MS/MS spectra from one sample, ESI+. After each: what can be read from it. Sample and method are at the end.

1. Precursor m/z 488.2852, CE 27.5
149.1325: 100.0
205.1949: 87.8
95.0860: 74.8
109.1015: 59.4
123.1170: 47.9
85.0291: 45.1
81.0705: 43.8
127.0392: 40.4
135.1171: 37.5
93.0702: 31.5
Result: Ion formula C24H42NO9+; adduct and structure open. Estimated probability 1.00.
Peaks: 81.0705 C6H9+ | 85.0291 C4H5O2+ | 93.0702 C7H9+ | 95.0860 C7H11+ | 109.1015 C8H13+ | 123.1170 C9H15+ | 127.0392 C6H7O3+ | 135.1171 C10H15+ | 149.1325 C11H17+ | 205.1949 C15H25+

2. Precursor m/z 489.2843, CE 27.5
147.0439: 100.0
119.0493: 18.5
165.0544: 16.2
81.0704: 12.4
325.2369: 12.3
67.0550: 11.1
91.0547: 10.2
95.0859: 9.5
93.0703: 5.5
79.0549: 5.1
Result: Ion formula C28H41O7+; adduct and structure open. Estimated probability 0.99.
Peaks: 67.0550 C5H7+ | 79.0549 C6H7+ | 81.0704 C6H9+ | 91.0547 C7H7+ | 93.0703 C7H9+ | 95.0859 C7H11+ | 119.0493 C8H7O+ | 147.0439 C9H7O2+ | 165.0544 C9H9O3+ | 325.2369 C19H33O4+

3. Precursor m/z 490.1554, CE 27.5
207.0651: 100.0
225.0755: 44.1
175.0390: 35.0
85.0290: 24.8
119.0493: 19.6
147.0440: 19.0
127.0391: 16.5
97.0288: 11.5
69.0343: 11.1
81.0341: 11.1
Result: Ion formula C20H28NO13+; adduct and structure open. Estimated probability 1.00.
Peaks: 69.0343 C4H5O+ | 81.0341 C5H5O+ | 85.0290 C4H5O2+ | 97.0288 C5H5O2+ | 119.0493 C8H7O+ | 127.0391 C6H7O3+ | 147.0440 C9H7O2+ | 175.0390 C10H7O3+ | 207.0651 C11H11O4+ | 225.0755 C11H13O5+

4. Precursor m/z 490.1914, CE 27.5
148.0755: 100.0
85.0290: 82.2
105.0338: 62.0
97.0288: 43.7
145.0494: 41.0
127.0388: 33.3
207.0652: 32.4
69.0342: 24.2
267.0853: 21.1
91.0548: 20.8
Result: Ion formula C21H32NO12+; adduct and structure open. Estimated probability 0.97.
Peaks: 69.0342 C4H5O+ | 85.0290 C4H5O2+ | 91.0548 C7H7+ | 97.0288 C5H5O2+ | 105.0338 C7H5O+ | 127.0388 C6H7O3+ | 145.0494 C6H9O4+ | 148.0755 C9H10NO+ | 207.0652 C11H11O4+

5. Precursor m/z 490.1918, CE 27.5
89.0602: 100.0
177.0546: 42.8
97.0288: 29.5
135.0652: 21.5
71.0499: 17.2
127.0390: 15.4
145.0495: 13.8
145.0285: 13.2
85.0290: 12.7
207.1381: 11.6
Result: Likely formula C21H28O12 ([M+NH4]+, ion C21H32NO12+). Estimated probability 1.00.
Peaks: 71.0499 C4H7O+ | 85.0290 C4H5O2+ | 89.0602 C4H9O2+ | 97.0288 C5H5O2+ | 127.0390 C6H7O3+ | 135.0652 C5H11O4+ | 145.0285 C9H5O2+ | 145.0495 C6H9O4+ | 177.0546 C10H9O3+ | 207.1381 C13H19O2+

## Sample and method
Study organism: Opuntia dillenii
Instrument: Q Exactive
Study: Reference metabolome of Opuntia dillenii, several tissues, redundant spectra removed
